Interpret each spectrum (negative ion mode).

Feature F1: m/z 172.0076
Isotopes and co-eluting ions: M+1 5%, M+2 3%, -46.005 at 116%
other peaks, up to 20%: 84.9990,86.0067 [C3H4NS- loss of C3H2O3],94.0298 [C5H4NO- loss of CH2O2S],96.0090 [C4H2NO2- loss of C2H4OS],128.1082,130.0875 | main peaks, over 20%: 57.9751 [CNS- loss of C5H6O3],58.9955 [C2H3S- loss of C4H3NO3],86.9908 [C3H3OS- loss of C3H3NO2],101.0067 [C4H5OS- loss of C2HNO2],128.0177 [C5H6NOS- loss of CO2],128.0507,134.8655,136.8630
What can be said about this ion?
Ion formula C6H6NO3S-; adduct and structure open. Observed at 9.8 min.

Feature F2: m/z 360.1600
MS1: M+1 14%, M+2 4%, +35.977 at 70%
other peaks, up to 20%: 141.0671 [C6H9N2O2-],187.1090 [C8H15N2O3- loss of C7H11NO2S],268.1663 [C13H22N3O3- loss of C2H4O2S],316.1703 [C14H26N3O3S- loss of CO2],360.1602 [precursor] | main peaks, over 20%: 58.0293 [C2H4NO-],74.0244 [C2H4NO2-],88.0403 [C3H6NO2-],143.1190 [C7H15N2O-],169.0984 [C8H13N2O2- loss of C7H13NO3S],178.0875 [C10H12NO2- loss of C5H14N2O3S],226.0909 [C11H16NO2S- loss of C4H10N2O3],226.1562 [C11H20N3O2- loss of C4H6O3S],274.1595 [C12H24N3O2S- loss of C3H2O3]
Which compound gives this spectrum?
Likely formula C15H27N3O5S ([M-H]-, ion C15H26N3O5S-). Likely class: Carboxylic acids and derivatives. Observed at 9.8 min.
Chance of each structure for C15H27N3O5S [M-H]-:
  CSCCC(NC(C)=O)C(=O)NC(CC(C)C)C(=O)NCC(=O)O (in silico) (0.08)
  CCC(C)C(NC(=O)C(CCSC)NC(C)=O)C(=O)NCC(=O)O (in silico) (0.06)
  not listed (0.86)

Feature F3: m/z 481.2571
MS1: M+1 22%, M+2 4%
other peaks, up to 20%: 152.9960 [C3H6O5P-] | main peaks, over 20%: 253.2174 [C16H29O2-]
What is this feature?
Level 3: LPG 16:1 | C22H43O9P | [M-H]-. Observed at 9.9 min.

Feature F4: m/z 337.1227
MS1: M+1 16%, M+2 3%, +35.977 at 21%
other peaks, up to 20%: 109.0408 [C5H5N2O-],112.0768 [C6H10NO-],113.0721 [C5H9N2O-],118.0663 [C8H8N-],137.0724 [C7H9N2O-],147.0453 [C9H7O2- loss of C7H14N2O2S],189.1036 [C11H13N2O- loss of C5H8O3S],217.1347 [C13H17N2O- loss of C3H4O3S] | main peaks, over 20%: 97.0407 [C4H5N2O-],155.0828 [C7H11N2O2- loss of C9H10O2S],164.0719 [C9H10NO2- loss of C7H11NO2S],201.1035 [C12H13N2O- loss of C4H8O3S],291.1351 [C15H19N2O4- loss of CH2S],303.1354 [C16H19N2O4- loss of H2S]
What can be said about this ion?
Likely formula C16H22N2O4S ([M-H]-, ion C16H21N2O4S-). Likely class: Carboxylic acids and derivatives. Observed at 10.1 min.

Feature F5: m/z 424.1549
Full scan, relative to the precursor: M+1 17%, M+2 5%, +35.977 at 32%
other peaks, up to 20%: 58.0293 [C2H4NO-],86.0246 [C3H4NO2-],99.0564 [C4H7N2O-],160.0770 [C10H10NO-],212.0719,221.0934 [C11H13N2O3-] | main peaks, over 20%: 74.0244 [C2H4NO2-],104.0354 [C3H6NO3-],141.0671 [C6H9N2O2-],147.0600 [C5H11N2OS-],172.0770 [C11H10NO-],189.0706,260.0751 [C14H14NO2S- loss of C5H12N2O4],394.1447 [C18H24N3O5S- loss of CH2O]
What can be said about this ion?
Likely formula C19H27N3O6S ([M-H]-, ion C19H26N3O6S-). Likely class: Polypeptides. Observed at 10.1 min.
Chance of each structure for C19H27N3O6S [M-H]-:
  CSCCC(NC(C)=O)C(=O)NC(Cc1ccccc1)C(=O)NC(CO)C(=O)O (in silico) (0.22)
  not listed (0.78)

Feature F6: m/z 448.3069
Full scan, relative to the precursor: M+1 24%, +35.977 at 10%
other peaks, up to 20%: 210.0379,386.3079 [C25H40NO2- loss of CH2O3] | main peaks, over 20%: 74.0244 [C2H4NO2-],448.3073 [precursor]
Which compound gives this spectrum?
Glycoursodeoxycholic acid, CC(CCC(=O)NCC(=O)O)C1CCC2C3C(O)CC4CC(O)CCC4(C)C3CCC12C or a close isomer (C26H43NO5, [M-H]-). Likely class: Steroids and steroid derivatives. Observed at 10.5 min.
Chance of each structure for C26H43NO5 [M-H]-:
  glycodeoxycholic acid, CC(CCC(=O)NCC(=O)O)C1CCC2C3CCC4CC(O)CCC4(C)C3CC(O)C12C (0.30)
  Glycoursodeoxycholic acid, CC(CCC(=O)NCC(=O)O)C1CCC2C3C(O)CC4CC(O)CCC4(C)C3CCC12C (0.14)
  Glycohyodeoxycholic acid, CC(CCC(=O)NCC(=O)O)C1CCC2C3CC(O)C4CC(O)CCC4(C)C3CCC12C (0.07)
  not listed (0.49)

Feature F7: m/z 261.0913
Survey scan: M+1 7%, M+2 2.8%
other peaks, up to 20%: 112.0405 [C5H6NO2- loss of C5H11NO2S],169.0985 [C8H13N2O2- loss of C2H4O2S],171.0777 [C7H11N2O3- loss of C3H6OS],213.0884 [C9H13N2O4- loss of CH4S],217.1017 [C9H17N2O2S- loss of CO2],219.0808 [C8H15N2O3S- loss of C2H2O] | main peaks, over 20%: 127.0878 [C6H11N2O- loss of C4H6O3S],148.0440 [C5H10NO2S- loss of C5H7NO2],175.0912 [C7H15N2OS- loss of C3H2O3],261.0915 [precursor]
Which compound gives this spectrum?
Likely formula C10H18N2O4S ([M-H]-, ion C10H17N2O4S-). Likely class: Carboxylic acids and derivatives. Observed at 10.5 min.
Chance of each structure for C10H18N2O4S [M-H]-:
  2-(2-acetamidopropanoylamino)-4-methylsulfanylbutanoic acid, CSCCC(NC(=O)C(C)NC(C)=O)C(=O)O (in silico) (0.22)
  not listed (0.78)

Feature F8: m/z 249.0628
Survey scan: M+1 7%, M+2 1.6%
other peaks, up to 20%: 149.0469,249.0629 [precursor] | main peaks, over 20%: 135.0314 [C5H3N4O- loss of C5H6O3]
What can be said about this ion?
Likely formula C10H10N4O4 ([M-H]-, ion C10H9N4O4-). Observed at 10.6 min.

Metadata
Sample origin: Mus musculus
Instrument: Thermo Exactive Plus Orbitrap
Study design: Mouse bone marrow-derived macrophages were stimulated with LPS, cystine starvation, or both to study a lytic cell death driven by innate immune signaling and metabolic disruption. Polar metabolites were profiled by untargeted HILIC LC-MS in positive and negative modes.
Preparation in this study: BMDMs stimulated 9 h, harvested in cold saline; three-phase chloroform/methanol/water extraction, aqueous phase dried; HILIC amide column, Q Exactive Orbitrap, positive and negative mode, data-dependent MS2.
Method: HILIC, negative mode
Time: 9 h
Material: bone marrow-derived macrophages
Treatment: cystine starvation
Genotype: wild type
Data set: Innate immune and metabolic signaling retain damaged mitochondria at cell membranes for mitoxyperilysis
